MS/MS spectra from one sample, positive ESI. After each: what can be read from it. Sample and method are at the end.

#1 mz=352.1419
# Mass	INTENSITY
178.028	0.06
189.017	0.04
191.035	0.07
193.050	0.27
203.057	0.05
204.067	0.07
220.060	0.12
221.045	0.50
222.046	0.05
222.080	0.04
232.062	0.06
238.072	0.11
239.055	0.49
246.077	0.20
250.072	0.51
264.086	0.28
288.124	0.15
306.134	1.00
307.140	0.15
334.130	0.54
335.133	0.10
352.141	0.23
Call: Assigned ions: 334.130 C17H20NO6+, 306.134 C16H20NO5+. Ion C17H22NO7+, likely [M+H]+ of C17H21NO7; structure open. Class: Carboxylic acids and derivatives. Elutes at 3.4 min.

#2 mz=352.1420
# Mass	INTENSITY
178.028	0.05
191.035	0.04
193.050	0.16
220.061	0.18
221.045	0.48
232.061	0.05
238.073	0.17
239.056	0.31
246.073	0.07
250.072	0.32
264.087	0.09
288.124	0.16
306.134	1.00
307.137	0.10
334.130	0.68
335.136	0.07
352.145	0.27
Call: Fragment formulas: 334.130 C17H20NO6+, 306.134 C16H20NO5+, 250.072 C12H12NO5+, 221.045 C11H9O5+. Ion C17H22NO7+, likely [M+H]+ of C17H21NO7; structure open. Class: Carboxylic acids and derivatives. Elutes at 3.4 min.

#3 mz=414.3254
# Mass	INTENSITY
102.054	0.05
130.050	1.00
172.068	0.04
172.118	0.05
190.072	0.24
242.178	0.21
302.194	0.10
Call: Fragment formulas: 190.072 C7H12NO5+, 130.050 C5H8NO3+. Ion C23H44NO5+, likely [M+H]+ of C23H43NO5; structure open. Elutes at 4.9 min.

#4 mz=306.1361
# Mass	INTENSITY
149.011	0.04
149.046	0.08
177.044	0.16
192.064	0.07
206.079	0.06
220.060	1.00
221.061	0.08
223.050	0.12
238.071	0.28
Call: Fragments: 238.071 C11H12NO5+, 220.060 C11H10NO4+, 192.064 C10H10NO3+, 149.046 C5H9O5+. Ion C16H20NO5+, likely [M+H]+ of C16H19NO5; structure open. Elutes at 2.9 min.
Possible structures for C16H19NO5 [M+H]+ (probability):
Duricaulic acid, COc1c(C)c(OCC=C(C)C)c2c(c1C(=O)O)CNC2=O (0.44)
COc1c(C)c(OCC=C(C)C)c2c(c1C(=O)O)C(=O)NC2 (in silico) (0.03)
COc1c(C)c(OCC=C(C)C)cc2c1C(=O)NC2C(=O)O (in silico) (0.03)
something else (0.50)

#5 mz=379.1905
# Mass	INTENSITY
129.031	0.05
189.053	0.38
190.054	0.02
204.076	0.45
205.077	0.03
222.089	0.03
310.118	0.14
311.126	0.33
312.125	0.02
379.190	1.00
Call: Fragments: 189.053 C9H10NaO3+, 129.031 C7H6NaO+. COc1cc(CCc2ccc(OCC=C(C)C)cc2)cc(OC)c1OC; C22H28O4, [M+Na]+. No standard was run. Class: Stilbenes. Elutes at 4.2 min.
Possible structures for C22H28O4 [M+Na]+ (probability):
COc1cc(CCc2ccc(OCC=C(C)C)cc2)cc(OC)c1OC (1.00)
something else (0.00)

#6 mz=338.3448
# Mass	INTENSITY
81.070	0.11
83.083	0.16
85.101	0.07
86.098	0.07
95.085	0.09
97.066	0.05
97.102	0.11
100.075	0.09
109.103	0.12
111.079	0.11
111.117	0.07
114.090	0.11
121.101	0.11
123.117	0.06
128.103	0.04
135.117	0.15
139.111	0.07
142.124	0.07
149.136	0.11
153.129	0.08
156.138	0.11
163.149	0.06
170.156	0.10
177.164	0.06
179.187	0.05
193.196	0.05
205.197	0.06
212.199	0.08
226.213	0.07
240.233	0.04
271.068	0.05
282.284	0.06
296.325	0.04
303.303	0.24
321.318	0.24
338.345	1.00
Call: Assigned ions: 321.318 C22H41O+, 303.303 C22H39+, 135.117 C10H15+. Ion C22H44NO+, likely [M+H]+ of C22H43NO; structure open. Class: Fatty Acyls. Elutes at 5.3 min.

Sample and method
Mass spectrometer: Maxis II HD Bruker q-TOF
Run type: standard
Study: NIH NPAC ACONN Natural Products 2179 Standards analyzed by untargeted LC-MS/MS in positive ion mode part 2
